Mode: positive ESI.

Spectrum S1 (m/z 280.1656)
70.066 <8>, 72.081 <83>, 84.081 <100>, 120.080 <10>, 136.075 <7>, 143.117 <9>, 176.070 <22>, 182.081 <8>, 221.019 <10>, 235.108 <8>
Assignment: Ion formula C14H22N3O3+; adduct and structure open. tR 0.6 min.
Peak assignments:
- 235.108 = C12H15N2O3+ loss of C2H7N
- 182.081 = C9H12NO3+ loss of C5H10N2
- 176.070 = C10H10NO2+
- 143.117 = C7H15N2O+
- 136.075 = C8H10NO+
- 120.080 = C8H10N+
- 84.081 = C5H10N+
- 72.081 = C4H10N+
- 70.066 = C4H8N+

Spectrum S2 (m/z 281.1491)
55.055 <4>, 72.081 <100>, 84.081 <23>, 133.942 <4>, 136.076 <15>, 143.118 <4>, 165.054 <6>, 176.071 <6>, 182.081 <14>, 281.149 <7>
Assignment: Val-Tyr, C14H20N2O4, [M+H]+, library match (level 2). SMILES CC(C)C(N)C(=O)NC(Cc1ccc(O)cc1)C(=O)O Isomers are not excluded. (Organic acids and derivatives / Carboxylic acids and derivatives). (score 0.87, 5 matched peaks). tR 0.6 min.
Peak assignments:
- 281.149 = C14H21N2O4+ (precursor)
- 182.081 = C9H12NO3+ loss of C5H9NO
- 165.054 = C9H9O3+
- 136.076 = C8H10NO+ tyrosine immonium
- 72.081 = C4H10N+ valine immonium
- 55.055 = C4H7+

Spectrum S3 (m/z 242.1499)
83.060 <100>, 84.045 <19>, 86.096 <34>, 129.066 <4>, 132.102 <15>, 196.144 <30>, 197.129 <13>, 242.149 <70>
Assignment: Ion formula C11H20N3O3+; adduct and structure open. Class: Carboxylic acids and derivatives. tR 0.6 min.
Possible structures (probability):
- Gln-Leu, CC(C)CC(NC(=O)C(N)CCC(N)=O)C(=O)O as [M+H-H2O]+: 8%
- CC(C)CC1NC(=O)C(CCC(N)=O)NC1=O as [M+H]+: 6%
- Gln-Ile, CCC(C)C(NC(=O)C(N)CCC(N)=O)C(=O)O as [M+H-H2O]+: 3%
- none of these: 83%
Peak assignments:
- 242.149 = C11H20N3O3+ (precursor)
- 197.129 = C10H17N2O2+ loss of CH3NO
- 196.144 = C10H18N3O+ loss of CH2O2
- 132.102 = C6H14NO2+
- 86.096 = C5H12N+
- 84.045 = C4H6NO+
- 83.060 = C4H7N2+

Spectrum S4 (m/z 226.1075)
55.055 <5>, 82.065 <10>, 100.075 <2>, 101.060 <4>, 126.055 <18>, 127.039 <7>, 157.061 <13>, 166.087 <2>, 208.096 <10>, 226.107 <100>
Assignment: Ion formula C11H16NO4+; adduct and structure open. tR 0.6 min.
Peak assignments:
- 226.107 = C11H16NO4+ (precursor)
- 208.096 = C11H14NO3+ loss of H2O
- 166.087 = C9H12NO2+ loss of C2H4O2
- 127.039 = C6H7O3+ loss of C5H9NO
- 126.055 = C6H8NO2+
- 101.060 = C5H9O2+
- 100.075 = C5H10NO+
- 82.065 = C5H8N+
- 55.055 = C4H7+

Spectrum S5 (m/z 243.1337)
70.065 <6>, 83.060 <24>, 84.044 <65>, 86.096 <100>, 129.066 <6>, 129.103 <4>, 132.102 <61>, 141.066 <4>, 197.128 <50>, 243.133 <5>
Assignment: Ion formula C11H19N2O4+; adduct and structure open. Class: Carboxylic acids and derivatives. tR 0.6 min.
Peak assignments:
- 243.133 = C11H19N2O4+ (precursor)
- 197.128 = C10H17N2O2+ loss of CH2O2
- 141.066 = C6H9N2O2+
- 132.102 = C6H14NO2+
- 129.103 = C6H13N2O+
- 129.066 = C5H9N2O2+
- 86.096 = C5H12N+
- 84.044 = C4H6NO+
- 83.060 = C4H7N2+
- 70.065 = C4H8N+

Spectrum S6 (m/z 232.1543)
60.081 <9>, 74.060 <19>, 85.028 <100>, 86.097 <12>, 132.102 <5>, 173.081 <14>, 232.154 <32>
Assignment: [M+H]+ of CAR 4:0, C11H21NO4 (rule-based lipid annotation). tR 0.6 min.
Peak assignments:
- 232.154 = C11H22NO4+ (precursor)
- 173.081 = C8H13O4+ loss of C3H9N
- 132.102 = C6H14NO2+
- 86.097 = C5H12N+
- 85.028 = C4H5O2+
- 74.060 = C3H8NO+
- 60.081 = C3H10N+

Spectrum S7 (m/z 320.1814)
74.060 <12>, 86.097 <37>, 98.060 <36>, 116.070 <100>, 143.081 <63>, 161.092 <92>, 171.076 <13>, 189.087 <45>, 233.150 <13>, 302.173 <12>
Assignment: Ion C13H26N3O6+, likely [M+H]+ of C13H25N3O6; structure open. Class: Carboxylic acids and derivatives. tR 0.7 min.
Possible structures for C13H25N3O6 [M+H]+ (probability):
- Ser-Thr-Ile, CCC(C)C(NC(=O)C(NC(=O)C(N)CO)C(C)O)C(=O)O: 11%
- Ser-Thr-Leu, CC(C)CC(NC(=O)C(NC(=O)C(N)CO)C(C)O)C(=O)O: 10%
- none of these: 79%
Peak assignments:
- 233.150 = C10H21N2O4+ loss of C3H5NO2
- 189.087 = C7H13N2O4+
- 171.076 = C7H11N2O3+
- 161.092 = C6H13N2O3+
- 143.081 = C6H11N2O2+
- 116.070 = C5H10NO2+
- 98.060 = C5H8NO+
- 86.097 = C5H12N+
- 74.060 = C3H8NO+

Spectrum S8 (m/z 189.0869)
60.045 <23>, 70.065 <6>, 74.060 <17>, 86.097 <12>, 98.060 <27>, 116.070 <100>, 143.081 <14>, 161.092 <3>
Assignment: Ion formula C7H13N2O4+; adduct and structure open. tR 0.7 min.
Peak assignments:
- 143.081 = C6H11N2O2+ loss of CH2O2
- 116.070 = C5H10NO2+ loss of C2H3NO2
- 98.060 = C5H8NO+ loss of C2H5NO3
- 86.097 = C5H12N+
- 74.060 = C3H8NO+
- 70.065 = C4H8N+
- 60.045 = C2H6NO+

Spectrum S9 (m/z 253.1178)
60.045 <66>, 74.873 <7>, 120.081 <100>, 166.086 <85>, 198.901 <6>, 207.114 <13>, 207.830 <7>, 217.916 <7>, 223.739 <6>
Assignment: Ser-phe, NC(CO)C(=O)NC(Cc1ccccc1)C(=O)O or a close isomer (C12H16N2O4, [M+H]+). Class: Carboxylic acids and derivatives. tR 0.8 min.
Possible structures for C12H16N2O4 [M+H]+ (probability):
- Ser-phe, NC(CO)C(=O)NC(Cc1ccccc1)C(=O)O: 92%
- none of these: 8%
Peak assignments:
- 207.114 = C11H15N2O2+ loss of CH2O2
- 166.086 = C9H12NO2+ loss of C3H5NO2
- 120.081 = C8H10N+
- 60.045 = C2H6NO+

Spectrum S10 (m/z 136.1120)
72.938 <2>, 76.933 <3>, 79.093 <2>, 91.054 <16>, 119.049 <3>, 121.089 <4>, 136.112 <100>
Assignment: Ion formula C9H14N+; adduct and structure open. tR 0.9 min.
Peak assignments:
- 136.112 = C9H14N+ (precursor)
- 121.089 = C8H11N+•
- 91.054 = C7H7+ loss of C2H7N

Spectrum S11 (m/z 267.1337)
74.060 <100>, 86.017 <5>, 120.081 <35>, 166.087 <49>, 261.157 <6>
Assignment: Ion C13H19N2O4+, likely [M+H]+ of C13H18N2O4; structure open. Class: Carboxylic acids and derivatives. tR 1.0 min.
Possible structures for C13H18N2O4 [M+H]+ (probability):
- H-Thr-Phe-OH, CC(O)C(N)C(=O)NC(Cc1ccccc1)C(=O)O: 10%
- none of these: 90%
Peak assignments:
- 166.087 = C9H12NO2+
- 120.081 = C8H10N+
- 74.060 = C3H8NO+

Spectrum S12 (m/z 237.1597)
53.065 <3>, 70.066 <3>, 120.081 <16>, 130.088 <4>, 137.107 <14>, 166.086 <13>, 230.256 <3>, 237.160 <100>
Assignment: Ion formula C13H21N2O2+; adduct and structure open. tR 1.0 min.
Peak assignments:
- 237.160 = C13H21N2O2+ (precursor)
- 166.086 = C9H12NO2+ loss of C4H9N
- 137.107 = C8H13N2+
- 120.081 = C8H10N+
- 70.066 = C4H8N+

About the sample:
Sample origin: Rattus norvegicus
Instrument: Q Exactive
Sample metadata: material: cecum; setting: site NY; extract: 50% MeOH; method: C18 reverse phase, positive mode, Q Exactive
Dataset: CMI - SEED - Cecum Metabolomics
Accession: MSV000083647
